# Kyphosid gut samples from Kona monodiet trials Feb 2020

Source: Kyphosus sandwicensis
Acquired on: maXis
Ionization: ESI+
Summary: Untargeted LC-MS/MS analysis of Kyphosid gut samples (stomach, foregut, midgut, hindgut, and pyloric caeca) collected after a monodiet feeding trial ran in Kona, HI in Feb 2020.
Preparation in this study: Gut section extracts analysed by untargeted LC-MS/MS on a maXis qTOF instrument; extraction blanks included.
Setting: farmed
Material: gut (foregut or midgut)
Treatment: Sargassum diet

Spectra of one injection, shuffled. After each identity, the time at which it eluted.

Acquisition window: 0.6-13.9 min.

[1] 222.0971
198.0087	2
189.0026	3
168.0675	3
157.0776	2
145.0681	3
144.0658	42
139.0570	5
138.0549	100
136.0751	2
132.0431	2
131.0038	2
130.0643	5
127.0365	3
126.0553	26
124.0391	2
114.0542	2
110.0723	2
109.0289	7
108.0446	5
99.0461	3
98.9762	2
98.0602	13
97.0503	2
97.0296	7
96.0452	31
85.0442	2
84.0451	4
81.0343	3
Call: Ion C8H16NO6+, likely [M+H]+ of C8H15NO6; structure open. Class: Organooxygen compounds. Retention time: 0.7 min.
Peaks:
- 96.0452 C5H6NO+ loss of C3H10O5
- 98.0602 C5H8NO+ loss of C3H8O5
- 108.0446 C6H6NO+ loss of C2H10O5
- 109.0289 C6H5O2+ loss of C2H11NO4
- 126.0553 C6H8NO2+ loss of C2H8O4
- 138.0549 C7H8NO2+ loss of CH8O4
- 144.0658 C6H10NO3+ loss of C2H6O3
Possible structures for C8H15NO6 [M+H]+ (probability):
- N-acetylglucosamine, CC(=O)NC1C(O)OC(CO)C(O)C1O: 0.37
- N-Acetyl-D-Mannosamine, CC(=O)NC(C=O)C(O)C(O)C(O)CO: 0.11
- CC(=O)NC(C(=O)C(O)CO)C(O)CO: 0.04
- not listed: 0.48

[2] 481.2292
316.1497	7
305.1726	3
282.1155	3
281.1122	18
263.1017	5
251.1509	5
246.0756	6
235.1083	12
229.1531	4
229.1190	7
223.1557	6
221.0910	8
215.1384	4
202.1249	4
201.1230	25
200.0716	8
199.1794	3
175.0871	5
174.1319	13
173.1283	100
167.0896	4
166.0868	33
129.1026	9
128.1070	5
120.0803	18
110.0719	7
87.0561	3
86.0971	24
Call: Ion C22H33N4O8+, likely [M+H]+ of C22H32N4O8; structure open. Class: Polypeptides. Retention time: 4.0 min.
Peaks:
- 86.0971 C5H12N+
- 110.0719 C5H8N3+
- 120.0803 C8H10N+
- 128.1070 C7H14NO+
- 129.1026 C6H13N2O+
- 166.0868 C9H12NO2+
- 173.1283 C8H17N2O2+
- 175.0871 C10H11N2O+
- 200.0716 C12H10NO2+
- 201.1230 C9H17N2O3+
- 215.1384 C10H19N2O3+
- 223.1557 C11H19N4O+
- 229.1190 C10H17N2O4+
- 235.1083 C12H15N2O3+
- 246.0756 C13H12NO4+
- 251.1509 C12H19N4O2+
- 316.1497 C13H22N3O6+ loss of C9H11NO2
Possible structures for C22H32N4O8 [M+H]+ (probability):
- CC(C)CC(NC(=O)C(N)CO)C(=O)NC(CC(=O)O)C(=O)NC(Cc1ccccc1)C(=O)O (in silico): 0.15
- CCC(C)C(NC(=O)C(N)CO)C(=O)NC(CC(=O)O)C(=O)NC(Cc1ccccc1)C(=O)O (in silico): 0.05
- not listed: 0.80

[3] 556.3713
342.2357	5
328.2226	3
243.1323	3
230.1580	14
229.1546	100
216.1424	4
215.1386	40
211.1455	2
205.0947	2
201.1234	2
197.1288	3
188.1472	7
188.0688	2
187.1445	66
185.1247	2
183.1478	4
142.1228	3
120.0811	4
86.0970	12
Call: Ion C27H50N5O7+, likely [M+H]+ of C27H49N5O7; structure open. Class: Polypeptides. Retention time: 4.4 min.
Peaks:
- 86.0970 C5H12N+
- 187.1445 C9H19N2O2+
- 215.1386 C10H19N2O3+
- 229.1546 C11H21N2O3+
- 342.2357 C12H32N5O6+

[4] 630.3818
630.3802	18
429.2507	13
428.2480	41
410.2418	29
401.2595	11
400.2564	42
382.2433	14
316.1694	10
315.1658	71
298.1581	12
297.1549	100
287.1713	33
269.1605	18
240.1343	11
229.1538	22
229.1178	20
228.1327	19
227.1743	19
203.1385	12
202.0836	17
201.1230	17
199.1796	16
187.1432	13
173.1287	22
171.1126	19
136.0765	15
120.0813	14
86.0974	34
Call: Ion C28H52N7O9+, likely [M+H]+ of C28H51N7O9; structure open. Retention time: 4.0 min.
Peaks:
- 86.0974 C5H12N+
- 120.0813 C8H10N+
- 136.0765 C8H10NO+
- 171.1126 C8H15N2O2+
- 173.1287 C8H17N2O2+
- 201.1230 C9H17N2O3+
- 202.0836 C8H8N7+
- 203.1385 C9H19N2O3+
- 228.1327 C8H16N6O2+•
- 229.1178 C10H17N2O4+
- 240.1343 C11H18N3O3+
- 287.1713 C12H23N4O4+
- 382.2433 C17H36NO8+
- 400.2564 C18H34N5O5+
- 630.3802 C28H52N7O9+ precursor

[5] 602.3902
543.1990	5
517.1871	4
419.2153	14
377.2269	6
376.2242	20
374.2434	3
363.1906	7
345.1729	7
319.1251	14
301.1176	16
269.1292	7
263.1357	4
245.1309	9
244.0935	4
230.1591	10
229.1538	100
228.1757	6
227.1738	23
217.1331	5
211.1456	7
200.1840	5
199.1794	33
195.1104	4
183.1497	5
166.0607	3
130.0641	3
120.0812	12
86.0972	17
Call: Ion C32H52N5O6+, likely [M+H]+ of C32H51N5O6; structure open. Class: Polypeptides. Retention time: 4.7 min.
Peaks:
- 86.0972 C5H12N+
- 120.0812 C8H10N+
- 183.1497 C10H19N2O+
- 217.1331 C13H17N2O+
- 244.0935 C9H14N3O5+
- 269.1292 C16H17N2O2+
- 301.1176 C16H17N2O4+
- 376.2242 C20H30N3O4+
- 419.2153 C20H29N5O5+•

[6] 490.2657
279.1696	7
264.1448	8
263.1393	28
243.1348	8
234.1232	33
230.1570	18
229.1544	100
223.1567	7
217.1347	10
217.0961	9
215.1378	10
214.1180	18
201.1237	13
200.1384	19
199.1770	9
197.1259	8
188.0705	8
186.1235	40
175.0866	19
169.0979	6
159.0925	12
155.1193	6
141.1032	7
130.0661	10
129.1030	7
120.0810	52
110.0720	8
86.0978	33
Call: Ion C24H36N5O6+, likely [M+H]+ of C24H35N5O6; structure open. Retention time: 4.2 min.
Peaks:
- 110.0720 C5H8N3+
- 120.0810 C8H10N+
- 129.1030 C6H13N2O+
- 130.0661 C9H8N+
- 141.1032 C7H13N2O+
- 159.0925 C10H11N2+
- 169.0979 C8H13N2O2+
- 175.0866 C10H11N2O+
- 186.1235 C8H16N3O2+
- 188.0705 C11H10NO2+
- 201.1237 C9H17N2O3+
- 214.1180 C9H16N3O3+
- 229.1544 C11H21N2O3+
- 234.1232 C12H16N3O2+
- 243.1348 C11H19N2O4+
- 263.1393 C14H19N2O3+
- 279.1696 C15H23N2O3+

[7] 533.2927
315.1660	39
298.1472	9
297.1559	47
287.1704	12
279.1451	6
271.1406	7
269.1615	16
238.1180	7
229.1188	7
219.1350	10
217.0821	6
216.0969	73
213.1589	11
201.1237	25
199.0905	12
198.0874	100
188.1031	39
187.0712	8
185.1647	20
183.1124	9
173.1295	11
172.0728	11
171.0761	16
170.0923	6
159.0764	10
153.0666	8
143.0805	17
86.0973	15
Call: Ion C22H41N6O9+, likely [M+H]+ of C22H40N6O9; structure open. Retention time: 3.4 min.
Peaks:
- 86.0973 C5H12N+
- 153.0666 C7H9N2O2+
- 159.0764 C6H11N2O3+
- 170.0923 C7H12N3O2+
- 171.0761 C7H11N2O3+
- 173.1295 C8H17N2O2+
- 183.1124 C9H15N2O2+
- 185.1647 C10H21N2O+
- 187.0712 C7H11N2O4+
- 188.1031 C7H14N3O3+
- 198.0874 C8H12N3O3+
- 201.1237 C9H17N2O3+
- 216.0969 C6H12N6O3+•
- 217.0821 C8H13N2O5+
- 229.1188 C10H17N2O4+
- 238.1180 C11H16N3O3+
- 269.1615 C12H21N4O3+
- 271.1406 C11H19N4O4+
- 297.1559 C13H21N4O4+

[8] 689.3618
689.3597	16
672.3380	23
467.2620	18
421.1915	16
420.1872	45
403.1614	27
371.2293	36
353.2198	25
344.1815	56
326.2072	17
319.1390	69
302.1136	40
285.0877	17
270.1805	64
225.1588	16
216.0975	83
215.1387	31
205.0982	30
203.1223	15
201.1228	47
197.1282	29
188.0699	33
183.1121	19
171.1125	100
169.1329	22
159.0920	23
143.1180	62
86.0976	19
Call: Ion C32H49N8O9+, likely [M+H]+ of C32H48N8O9; structure open. Retention time: 4.1 min.
Peaks:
- 143.1180 C7H15N2O+
- 159.0920 C10H11N2+
- 169.1329 C9H17N2O+
- 171.1125 C8H15N2O2+
- 183.1121 C9H15N2O2+
- 188.0699 C11H10NO2+
- 197.1282 C10H17N2O2+
- 201.1228 C9H17N2O3+
- 205.0982 C11H13N2O2+
- 215.1387 C10H19N2O3+
- 216.0975 C8H14N3O4+
- 225.1588 C10H19N5O+•
- 270.1805 C13H24N3O3+
- 302.1136 C15H16N3O4+
- 319.1390 C14H23O8+
- 326.2072 C16H28N3O4+
- 344.1815 C15H26N3O6+
- 403.1614 C19H23N4O6+
- 420.1872 C19H26N5O6+
- 467.2620 C21H35N6O6+
- 672.3380 C32H46N7O9+ loss of NH3
- 689.3597 C32H49N8O9+ precursor

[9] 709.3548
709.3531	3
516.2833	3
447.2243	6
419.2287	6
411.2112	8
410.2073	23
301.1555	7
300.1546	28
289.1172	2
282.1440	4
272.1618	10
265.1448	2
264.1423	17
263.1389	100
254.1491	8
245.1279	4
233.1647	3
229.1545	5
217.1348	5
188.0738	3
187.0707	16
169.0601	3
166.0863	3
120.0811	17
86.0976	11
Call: Ion C36H49N6O9+, likely [M+H]+ of C36H48N6O9; structure open. Class: Polypeptides. Retention time: 4.7 min.
Peaks:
- 120.0811 C8H10N+
- 187.0707 C7H11N2O4+
- 229.1545 C11H21N2O3+
- 263.1389 C14H19N2O3+
- 410.2073 C23H28N3O4+
- 447.2243 C22H31N4O6+
- 709.3531 C36H49N6O9+ precursor

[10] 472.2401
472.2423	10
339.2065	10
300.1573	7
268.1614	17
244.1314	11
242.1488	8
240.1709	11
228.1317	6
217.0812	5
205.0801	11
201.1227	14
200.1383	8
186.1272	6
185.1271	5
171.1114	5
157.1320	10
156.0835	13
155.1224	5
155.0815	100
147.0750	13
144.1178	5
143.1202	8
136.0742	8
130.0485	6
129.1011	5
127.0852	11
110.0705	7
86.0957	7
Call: Ion C20H34N5O8+, likely [M+H]+ of C20H33N5O8; structure open. Class: Polypeptides. Retention time: 3.0 min.
Peaks:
- 86.0957 C5H12N+
- 110.0705 C5H8N3+
- 155.0815 C7H11N2O2+
- 186.1272 C13H16N+
- 201.1227 C9H17N2O3+
- 217.0812 C8H13N2O5+
- 240.1709 C12H22N3O2+
- 268.1614 C8H22N5O5+
- 339.2065 C19H25N5O+•
- 472.2423 C20H34N5O8+ precursor

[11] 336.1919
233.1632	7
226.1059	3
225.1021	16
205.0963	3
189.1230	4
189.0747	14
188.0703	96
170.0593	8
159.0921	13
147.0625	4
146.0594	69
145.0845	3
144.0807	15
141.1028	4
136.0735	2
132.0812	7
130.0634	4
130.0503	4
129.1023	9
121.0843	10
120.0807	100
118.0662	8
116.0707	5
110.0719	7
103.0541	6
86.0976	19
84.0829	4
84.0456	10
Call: Ion C17H26N3O4+, likely [M+H]+ of C17H25N3O4; structure open. Retention time: 3.7 min.
Peaks:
- 103.0541 C8H7+
- 110.0719 C5H8N3+
- 116.0707 C5H10NO2+
- 118.0662 C8H8N+
- 120.0807 C8H10N+
- 129.1023 C6H13N2O+
- 132.0812 C9H10N+
- 144.0807 C10H10N+ loss of C7H16N2O4
- 146.0594 C9H8NO+ loss of C8H18N2O3
- 159.0921 C10H11N2+ loss of C7H15NO4
- 170.0593 C11H8NO+ loss of C6H18N2O3
- 188.0703 C11H10NO2+ loss of C6H16N2O2
- 225.1021 C14H13N2O+ loss of C3H13NO3

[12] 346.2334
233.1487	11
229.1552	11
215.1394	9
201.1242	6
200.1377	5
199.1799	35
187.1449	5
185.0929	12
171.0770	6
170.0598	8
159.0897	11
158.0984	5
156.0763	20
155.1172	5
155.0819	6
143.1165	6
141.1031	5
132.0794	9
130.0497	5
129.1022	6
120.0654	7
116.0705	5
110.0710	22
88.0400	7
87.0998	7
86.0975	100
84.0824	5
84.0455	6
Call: Ion C16H32N3O5+, likely [M+H]+ of C16H31N3O5; structure open. Class: Polypeptides. Retention time: 3.4 min.
Peaks:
- 86.0975 C5H12N+
- 88.0400 C3H6NO2+
- 110.0710 C5H8N3+
- 116.0705 C5H10NO2+
- 120.0654 C4H10NO3+
- 129.1022 C6H13N2O+
- 130.0497 C5H8NO3+
- 141.1031 C7H13N2O+
- 155.0819 C7H11N2O2+ loss of C9H21NO3
- 155.1172 C8H15N2O+ loss of C8H17NO4
- 156.0763 C6H10N3O2+ loss of C10H22O3
- 170.0598 C11H8NO+ loss of C5H24N2O4
- 171.0770 C7H11N2O3+ loss of C9H21NO2
- 185.0929 C8H13N2O3+ loss of C8H19NO2
- 187.1449 C9H19N2O2+ loss of C7H13NO3
- 199.1799 C11H23N2O+ loss of C5H9NO4
- 201.1242 C9H17N2O3+ loss of C7H15NO2
- 215.1394 C10H19N2O3+ loss of C6H13NO2
- 229.1552 C11H21N2O3+ loss of C5H11NO2

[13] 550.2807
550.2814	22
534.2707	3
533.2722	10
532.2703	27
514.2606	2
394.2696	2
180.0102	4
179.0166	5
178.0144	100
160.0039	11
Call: Ion C27H45NNaO7S+, likely [M+Na]+ of C27H45NO7S; structure open. Class: Steroids and steroid derivatives. Retention time: 5.1 min.
Peaks:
- 532.2703 C27H43NNaO6S+ loss of H2O
- 550.2814 C27H45NNaO7S+ precursor
Possible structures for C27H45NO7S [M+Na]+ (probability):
- CC(CCC(=O)NC(CO)CS(=O)(=O)O)C1CCC2C3C(O)CC4CC(=O)CCC4(C)C3CCC12C (in silico): 0.14
- not listed: 0.86

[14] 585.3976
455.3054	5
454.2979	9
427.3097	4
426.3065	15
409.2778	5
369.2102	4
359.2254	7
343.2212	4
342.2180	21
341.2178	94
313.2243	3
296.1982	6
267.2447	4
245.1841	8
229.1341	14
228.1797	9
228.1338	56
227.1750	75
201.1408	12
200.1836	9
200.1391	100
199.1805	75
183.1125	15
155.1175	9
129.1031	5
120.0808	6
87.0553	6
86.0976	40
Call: Ion C28H53N6O7+, likely [M+H]+ of C28H52N6O7; structure open. Retention time: 4.5 min.
Peaks:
- 87.0553 C3H7N2O+
- 120.0808 C8H10N+
- 129.1031 C6H13N2O+
- 155.1175 C8H15N2O+
- 183.1125 C9H15N2O2+
- 199.1805 C11H23N2O+
- 200.1391 C9H18N3O2+
- 227.1750 C12H23N2O2+
- 228.1338 C10H18N3O3+
- 229.1341 C14H17N2O+
- 341.2178 C16H29N4O4+
- 359.2254 C11H31N6O7+
- 369.2102 C12H29N6O7+
- 409.2778 C16H37N6O6+ loss of C12H16O
- 426.3065 C21H40N5O4+ loss of C7H13NO3

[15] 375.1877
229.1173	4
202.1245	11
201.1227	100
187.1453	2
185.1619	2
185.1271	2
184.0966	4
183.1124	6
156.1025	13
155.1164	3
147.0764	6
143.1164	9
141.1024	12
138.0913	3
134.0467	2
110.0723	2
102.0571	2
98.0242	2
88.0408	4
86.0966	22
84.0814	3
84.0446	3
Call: Ion C15H27N4O7+, likely [M+H]+ of C15H26N4O7; structure open. Class: Polypeptides. Retention time: 1.7 min.
Peaks:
- 86.0966 C5H12N+
- 141.1024 C7H13N2O+
- 147.0764 C5H11N2O3+
- 156.1025 C8H14NO2+
- 183.1124 C9H15N2O2+ loss of C6H12N2O5
- 184.0966 C9H14NO3+ loss of C6H13N3O4
- 201.1227 C9H17N2O3+ loss of C6H10N2O4
Possible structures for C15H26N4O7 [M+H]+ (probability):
- Asp-Ile-Gln, CCC(C)C(NC(=O)C(N)CC(=O)O)C(=O)NC(CCC(N)=O)C(=O)O: 0.07
- Asp-Leu-Gln, CC(C)CC(NC(=O)C(N)CC(=O)O)C(=O)NC(CCC(N)=O)C(=O)O: 0.03
- not listed: 0.90

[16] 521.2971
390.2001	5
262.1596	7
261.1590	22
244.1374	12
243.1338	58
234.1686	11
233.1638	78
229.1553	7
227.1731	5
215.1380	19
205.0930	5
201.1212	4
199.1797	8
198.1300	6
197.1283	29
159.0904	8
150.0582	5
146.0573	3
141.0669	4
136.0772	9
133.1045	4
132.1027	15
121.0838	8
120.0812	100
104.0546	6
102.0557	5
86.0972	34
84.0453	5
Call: Ion C26H41N4O7+, likely [M+H]+ of C26H40N4O7; structure open. Retention time: 4.4 min.
Peaks:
- 84.0453 C4H6NO+
- 86.0972 C5H12N+
- 102.0557 C4H8NO2+
- 120.0812 C8H10N+
- 132.1027 C6H14NO2+
- 141.0669 C6H9N2O2+
- 197.1283 C10H17N2O2+
- 199.1797 C11H23N2O+
- 205.0930 C6H13N4O4+
- 229.1553 C11H21N2O3+
- 243.1338 C11H19N2O4+
- 261.1590 C15H21N2O2+

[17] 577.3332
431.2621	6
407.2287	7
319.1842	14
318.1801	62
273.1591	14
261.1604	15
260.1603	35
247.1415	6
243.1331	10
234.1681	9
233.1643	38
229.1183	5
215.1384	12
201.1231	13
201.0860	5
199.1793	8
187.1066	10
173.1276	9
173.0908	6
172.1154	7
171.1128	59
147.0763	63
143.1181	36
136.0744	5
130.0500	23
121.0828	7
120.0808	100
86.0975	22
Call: Ion C28H45N6O7+, likely [M+H]+ of C28H44N6O7; structure open. Class: Polypeptides. Retention time: 3.9 min.
Peaks:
- 120.0808 C8H10N+
- 130.0500 C5H8NO3+
- 143.1181 C7H15N2O+
- 147.0763 C5H11N2O3+
- 171.1128 C8H15N2O2+
- 201.1231 C9H17N2O3+
- 215.1384 C10H19N2O3+
- 229.1183 C10H17N2O4+
- 233.1643 C14H21N2O+
- 243.1331 C9H17N5O3+•
- 260.1603 C11H22N3O4+
- 261.1604 C15H21N2O2+
- 273.1591 C16H21N2O2+
- 318.1801 C15H22N6O2+•
- 407.2287 C20H31N4O5+ loss of C8H14N2O2
- 431.2621 C18H35N6O6+ loss of C10H10O

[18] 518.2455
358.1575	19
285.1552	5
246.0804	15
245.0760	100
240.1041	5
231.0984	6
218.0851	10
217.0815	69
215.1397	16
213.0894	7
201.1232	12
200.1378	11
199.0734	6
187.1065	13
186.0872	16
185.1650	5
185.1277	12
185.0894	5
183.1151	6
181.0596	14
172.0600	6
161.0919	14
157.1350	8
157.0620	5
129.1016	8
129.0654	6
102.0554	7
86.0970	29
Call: Ion C21H36N5O10+, likely [M+H]+ of C21H35N5O10; structure open. Retention time: 3.3 min.
Peaks:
- 86.0970 C5H12N+
- 102.0554 C4H8NO2+
- 129.0654 C5H9N2O2+
- 129.1016 C6H13N2O+
- 161.0919 C6H13N2O3+
- 172.0600 C7H10NO4+
- 181.0596 C6H7N5O2+•
- 185.1277 C9H17N2O2+
- 185.1650 C10H21N2O+
- 186.0872 C7H12N3O3+
- 201.1232 C9H17N2O3+
- 215.1397 C10H19N2O3+
- 217.0815 C8H13N2O5+
- 231.0984 C9H15N2O5+
- 358.1575 C10H24N5O9+ loss of C11H12O
Possible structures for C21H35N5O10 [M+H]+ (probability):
- CC(C)CC(NC(=O)C(CCC(=O)O)NC(=O)C(N)CC(=O)O)C(=O)NC(C)C(=O)NC(C)C(=O)O (in silico): 0.07
- CCC(C)C(NC(=O)C(CCC(=O)O)NC(=O)C(N)CC(=O)O)C(=O)NC(C)C(=O)NC(C)C(=O)O (in silico): 0.03
- not listed: 0.90

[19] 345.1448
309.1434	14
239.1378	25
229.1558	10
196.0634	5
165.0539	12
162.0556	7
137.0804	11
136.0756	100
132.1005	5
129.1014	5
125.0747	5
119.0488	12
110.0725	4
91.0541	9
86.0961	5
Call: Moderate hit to Tyr-Tyr, NC(Cc1ccc(O)cc1)C(=O)NC(Cc1ccc(O)cc1)C(=O)O; C18H20N2O5 as [M+H]+. The formula is firmer than the structure. Belongs to Carboxylic acids and derivatives. Retention time: 3.0 min.
Peaks:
- 86.0961 C5H12N+
- 91.0541 C7H7+
- 119.0488 C8H7O+
- 129.1014 C6H13N2O+
- 136.0756 C8H10NO+
- 162.0556 C9H8NO2+ loss of C9H13NO3
- 165.0539 C9H9O3+ loss of C9H12N2O2

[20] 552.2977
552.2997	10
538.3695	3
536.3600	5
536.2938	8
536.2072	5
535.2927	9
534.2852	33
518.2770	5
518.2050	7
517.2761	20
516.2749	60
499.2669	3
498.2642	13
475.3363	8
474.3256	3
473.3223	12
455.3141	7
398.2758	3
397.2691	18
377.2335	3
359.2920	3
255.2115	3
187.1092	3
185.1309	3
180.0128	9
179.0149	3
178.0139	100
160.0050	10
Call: Ion C27H47NNaO7S+, likely [M+Na]+ of C27H47NO7S; structure open. Class: Steroids and steroid derivatives. Retention time: 5.4 min.
Peaks:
- 160.0050 C3H7NNaO3S+
- 455.3141 C27H44NaO4+ loss of H3NO3S
- 473.3223 C27H46NaO5+ loss of HNO2S
- 534.2852 C27H45NNaO6S+ loss of H2O
- 552.2997 C27H47NNaO7S+ precursor
Possible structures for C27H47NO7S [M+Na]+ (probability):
- CC(CCC(=O)NC(CO)CS(=O)(=O)O)C1CCC2C3CCC4CC(O)CCC4(C)C3CC(O)C12C: 0.21
- CC(CCC(=O)NC(CO)CS(=O)(=O)O)C1CCC2C3C(O)CC4CC(O)CCC4(C)C3CCC12C (in silico): 0.11
- not listed: 0.68

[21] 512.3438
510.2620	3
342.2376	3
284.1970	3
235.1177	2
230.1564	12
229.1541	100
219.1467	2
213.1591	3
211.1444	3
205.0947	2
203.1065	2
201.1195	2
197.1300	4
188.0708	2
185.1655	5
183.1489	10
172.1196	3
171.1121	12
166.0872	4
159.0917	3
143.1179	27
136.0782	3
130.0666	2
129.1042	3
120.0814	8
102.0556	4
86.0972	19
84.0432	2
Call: Ion C25H46N5O6+, likely [M+H]+ of C25H45N5O6; structure open. Retention time: 4.4 min.
Peaks:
- 86.0972 C5H12N+
- 120.0814 C8H10N+
- 143.1179 C7H15N2O+
- 166.0872 C9H12NO2+
- 171.1121 C8H15N2O2+
- 183.1489 C10H19N2O+
- 185.1655 C10H21N2O+
- 229.1541 C11H21N2O3+

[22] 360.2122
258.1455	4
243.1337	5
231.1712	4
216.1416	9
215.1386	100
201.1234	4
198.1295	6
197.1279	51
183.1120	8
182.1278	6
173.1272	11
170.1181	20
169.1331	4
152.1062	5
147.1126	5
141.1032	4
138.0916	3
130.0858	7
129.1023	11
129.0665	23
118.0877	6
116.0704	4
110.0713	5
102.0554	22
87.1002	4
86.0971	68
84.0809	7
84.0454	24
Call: Ion C16H30N3O6+, likely [M+H]+ of C16H29N3O6; structure open. Retention time: 3.5 min.
Peaks:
- 84.0454 C4H6NO+
- 84.0809 C5H10N+
- 86.0971 C5H12N+
- 102.0554 C4H8NO2+
- 110.0713 C5H8N3+
- 116.0704 C5H10NO2+
- 129.0665 C5H9N2O2+
- 129.1023 C6H13N2O+
- 130.0858 C6H12NO2+
- 147.1126 C6H15N2O2+
- 152.1062 C9H14NO+
- 170.1181 C9H16NO2+ loss of C7H14N2O4
- 183.1120 C9H15N2O2+ loss of C7H15NO4
- 197.1279 C10H17N2O2+ loss of C6H13NO4
- 215.1386 C10H19N2O3+ loss of C6H11NO3
- 243.1337 C11H19N2O4+ loss of C5H11NO2
Possible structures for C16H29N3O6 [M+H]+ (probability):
- Glu-Ile-Val, CCC(C)C(NC(=O)C(N)CCC(=O)O)C(=O)NC(C(=O)O)C(C)C: 0.12
- Glu-Leu-Val, CC(C)CC(NC(=O)C(N)CCC(=O)O)C(=O)NC(C(=O)O)C(C)C: 0.08
- not listed: 0.80
